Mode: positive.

Spectrum(spectrum_id="F1", pepmass=171.1131, z="1+", mass_to_charge=np.array([55.055,69.034,69.070,70.065,72.081,83.086,84.045,84.081,86.097,93.070,100.040,100.112,107.086,111.081,112.076,115.087,124.076,125.097,126.092,129.103,130.966,138.103,140.071,153.092,153.103,154.086,154.123,171.113]), intensity=np.array([36,47,43,125,468,50,31,126,44,43,34,117,54,173,192,38,59,148,139,999,30,38,62,32,65,178,31,131]), label=["","C4H5O+","C5H9+","C4H8N+","C4H10N+ loss of C4H5NO2","C6H11+ loss of C2H4N2O2","","C5H10N+ loss of C3H5NO2","C5H12N+ loss of C3H3NO2","C7H9+ loss of CH6N2O2","","C6H14N+ loss of C2HNO2","","C7H11O+ loss of CH4N2O","C6H10NO+ loss of C2H5NO","","C7H10NO+ loss of CH5NO","","C7H12NO+ loss of CH3NO","C6H13N2O+ loss of C2H2O","","","C7H10NO2+ loss of CH5N","","C8H13N2O+ loss of H2O","C8H12NO2+ loss of NH3","","C8H15N2O2+ (precursor)"])
Result: Composition C8H15N2O2+; not identified further. Confidence 1.00. Observed at 0.7 min.

Spectrum(spectrum_id="F2", pepmass=122.0967, z="1+", mass_to_charge=np.array([79.054,81.045,96.044,105.070,106.073,122.097]), intensity=np.array([31,22,99,999,145,62]), label=["","","","C8H9+ loss of NH3","","C8H12N+ (precursor)"])
Result: Composition C8H12N+; not identified further. Confidence 1.00. Observed at 0.7 min.

Spectrum(spectrum_id="F3", pepmass=163.0867, z="1+", mass_to_charge=np.array([70.065,81.045,88.076,88.868,88.928,94.029,95.061,105.034,114.055,116.070,134.097,135.092,136.076,144.139,145.076,146.060,146.096,163.087]), intensity=np.array([38,22,36,12,13,23,51,213,34,14,19,27,15,27,17,41,27,999]), label=["C4H8N+ loss of C5H3NO","C4H5N2+ loss of C5H6O","","","","C5H4NO+ loss of C4H7N","C5H7N2+ loss of C4H4O","C7H5O+ loss of C2H6N2","","","","C8H11N2+ loss of CO","C8H10NO+ loss of HCN","","C9H9N2+ loss of H2O","C9H8NO+ loss of NH3","","C9H11N2O+ (precursor)"])
Result: Composition C9H11N2O+; not identified further. Confidence 0.99. Observed at 0.7 min.

Spectrum(spectrum_id="F4", pepmass=110.0603, z="1+", mass_to_charge=np.array([54.038,55.018,56.050,58.066,65.991,67.055,68.050,69.045,69.070,69.948,70.065,82.065,84.045,84.081,94.065,95.049]), intensity=np.array([99,190,237,152,105,174,156,148,271,111,897,117,999,386,236,155]), label=["","C3H3O+ loss of C3H5N","C3H6N+ loss of C3H2O","","","C5H7+ loss of HNCO","C4H6N+ loss of C2H2O","","","","","C5H8N+ loss of CO","C4H6NO+ loss of C2H2","","",""])
Result: Composition C6H8NO+; not identified further. Confidence 1.00. Observed at 0.7 min.

Spectrum(spectrum_id="F5", pepmass=113.0711, z="1+", mass_to_charge=np.array([50.982,53.039,55.019,58.066,67.055,68.050,69.070,70.066,72.937,84.045,84.081,94.065,95.049,96.045,96.081,113.071]), intensity=np.array([20,30,29,45,120,36,82,260,21,88,39,128,50,27,79,999]), label=["","C4H5+ loss of CH4N2O","C3H3O+ loss of C2H6N2","C3H8N+ loss of C2HNO","","C4H6N+ loss of CH3NO","","C4H8N+ loss of HNCO","","C4H6NO+ loss of CH3N","","","","C5H6NO+ loss of NH3","","C5H9N2O+ (precursor)"])
Result: Composition C5H9N2O+; not identified further. Confidence 1.00. Observed at 0.8 min.
Ranked candidates for C5H8N2O [M+H]+: 4-methyl-5,6-dihydro-1H-pyrimidin-2-one, CC1=NC(=O)NCC1 (0.17); not listed (0.83)

Spectrum(spectrum_id="F6", pepmass=196.1086, z="1+", mass_to_charge=np.array([70.066,72.081,82.065,98.060,112.076,123.081,123.092,125.071,126.075,136.076,137.072,138.056,139.087,150.092,151.087,151.123,153.101,165.103,177.103,178.086,178.122,179.082,179.118,180.085,196.109]), intensity=np.array([96,42,31,41,28,28,33,816,30,58,88,32,138,55,710,40,32,69,94,41,34,558,226,35,999]), label=["C4H8N+","C4H10N+","","C5H8NO+ loss of C4H6N2O","","","C7H11N2+ loss of C2H3NO2","C6H9N2O+ loss of C3H5NO","","C8H10NO+ loss of CH4N2O","C7H9N2O+ loss of C2H5NO","","C7H11N2O+ loss of C2H3NO","","C8H11N2O+ loss of CH3NO","","","","","","","C9H11N2O2+ loss of NH3","","","C9H14N3O2+ (precursor)"])
Result: Tentative composition C9H14N3O2+. Confidence 0.89. Observed at 0.8 min.

Spectrum(spectrum_id="F7", pepmass=213.1236, z="1+", mass_to_charge=np.array([68.050,70.066,72.081,82.065,84.081,86.060,86.097,98.060,100.076,109.065,110.060,112.076,113.071,114.055,126.055,127.087,128.071,138.055,139.124,140.071,167.082,167.118,168.102,185.128,195.077,195.113,196.098,213.124]), intensity=np.array([139,479,999,119,143,452,189,139,133,167,203,166,122,134,132,85,112,103,351,81,100,673,126,133,107,180,134,959]), label=["C4H6N+","C4H8N+","C4H10N+","C5H8N+","C5H10N+","C4H8NO+","C5H12N+","C5H8NO+","C5H10NO+","C7H9O+","C6H8NO+","C6H10NO+","C5H9N2O+","C5H8NO2+ loss of C5H9NO","C6H8NO2+ loss of C4H9NO","C6H11N2O+ loss of C4H6O2","C6H10NO2+ loss of C4H7NO","C7H8NO2+ loss of C3H9NO","C8H15N2+ loss of C2H2O3","C7H10NO2+ loss of C3H7NO","C8H11N2O2+ loss of C2H6O","C9H15N2O+ loss of CH2O2","C9H14NO2+ loss of CH3NO","C9H17N2O2+ loss of CO","","C10H15N2O2+ loss of H2O","C10H14NO3+ loss of NH3","C10H17N2O3+ (precursor)"])
Result: Likely formula C10H16N2O3 ([M+H]+, ion C10H17N2O3+). Confidence 0.95. Observed at 0.8 min.

Spectrum(spectrum_id="F8", pepmass=165.1025, z="1+", mass_to_charge=np.array([59.050,82.065,94.029,105.034,108.081,120.081,123.056,123.081,134.097,137.071,137.108,138.092,147.055,147.081,147.091,148.076,149.060,165.102]), intensity=np.array([16,24,101,38,19,34,33,17,74,69,46,60,52,25,33,24,22,999]), label=["C3H7O+","C5H8N+ loss of C4H5NO","C5H4NO+ loss of C4H9N","C7H5O+ loss of C2H8N2","C7H10N+ loss of C2H3NO","C8H10N+ loss of CH3NO","C6H7N2O+ loss of C3H6","C8H11O+ loss of CH2N2","","C7H9N2O+ loss of C2H4","C8H13N2+ loss of CO","C8H12NO+ loss of HCN","","","C9H11N2+ loss of H2O","C9H10NO+ loss of NH3","","C9H13N2O+ (precursor)"])
Result: Composition C9H13N2O+; not identified further. Confidence 0.99. Observed at 0.8 min.

Spectrum(spectrum_id="F9", pepmass=195.1135, z="1+", mass_to_charge=np.array([58.066,70.066,74.060,84.081,89.060,98.060,120.081,125.071,134.097,136.075,149.107,150.055,150.092,151.087,167.118,167.155,177.103,178.086,179.082,195.113]), intensity=np.array([31,932,41,56,43,204,47,175,114,46,80,51,34,154,47,40,149,71,205,999]), label=["","C4H8N+","C3H8NO+","C5H10N+","","C5H8NO+ loss of C5H7NO","C8H10N+ loss of C2H5NO2","C6H9N2O+ loss of C4H6O","C9H12N+ loss of CH3NO2","C8H10NO+ loss of C2H5NO","C9H13N2+ loss of CH2O2","C8H8NO2+ loss of C2H7N","","C8H11N2O+ loss of C2H4O","C9H15N2O+ loss of CO","","C10H13N2O+ loss of H2O","C10H12NO2+ loss of NH3","C9H11N2O2+ loss of CH4","C10H15N2O2+ (precursor)"])
Result: Composition C10H15N2O2+; not identified further. Confidence 0.99. Observed at 0.8 min.

Spectrum(spectrum_id="F10", pepmass=100.0758, z="1+", mass_to_charge=np.array([55.055,57.045,57.070,58.029,58.066,72.045,72.081,73.040,83.049,100.076]), intensity=np.array([314,21,179,33,24,32,41,51,999,938]), label=["C4H7+ loss of CH3NO","","C4H9+ loss of HNCO","","","","C4H10N+ loss of CO","","C5H7O+ loss of NH3","C5H10NO+ (precursor)"])
Result: Composition C5H10NO+; not identified further. Confidence 1.00. Observed at 0.8 min.

Spectrum(spectrum_id="F11", pepmass=180.1498, z="1+", mass_to_charge=np.array([70.065,94.065,99.092,105.034,106.066,111.092,111.969,112.095,120.081,121.076,134.097,135.092,136.076,139.087,152.107,153.103,162.055,162.091,163.087,163.123,180.150]), intensity=np.array([112,23,15,31,28,679,39,19,14,15,40,19,37,17,38,15,17,28,27,26,999]), label=["C4H8N+","","","","C7H8N+ loss of C3H10N2","C6H11N2+ loss of C4H7N","","","","","C9H12N+ loss of CH6N2","","","","","","","","","","C10H18N3+ (precursor)"])
Result: Composition C10H18N3+; not identified further. Confidence 0.99. Observed at 0.9 min.

Spectrum(spectrum_id="F12", pepmass=151.1233, z="1+", mass_to_charge=np.array([58.066,59.073,70.066,73.065,89.060,93.070,94.066,96.081,108.081,109.084,111.081,117.070,124.076,129.020,132.081,134.060,134.097,135.101,151.123]), intensity=np.array([25,43,53,124,48,51,23,29,144,23,24,55,92,30,27,28,999,311,462]), label=["","","C4H8N+ loss of C5H7N","","","C7H9+ loss of C2H6N2","","","C7H10N+ loss of C2H5N","","","","","","","","C9H12N+ loss of NH3","","C9H15N2+ (precursor)"])
Result: Composition C9H15N2+; not identified further. Confidence 0.97. Observed at 0.9 min.

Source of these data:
Organism or sample type: Homo sapiens
MS platform: Q Exactive
Study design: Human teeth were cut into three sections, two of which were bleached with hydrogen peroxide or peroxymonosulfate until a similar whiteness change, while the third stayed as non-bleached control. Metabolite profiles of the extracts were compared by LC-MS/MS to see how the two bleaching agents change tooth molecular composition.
Treatment: peroxymonosulfate bleaching
Material: tooth crown (enamel and dentin)
Method: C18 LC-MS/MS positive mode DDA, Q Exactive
Study: phase 3 300 human teeth samples
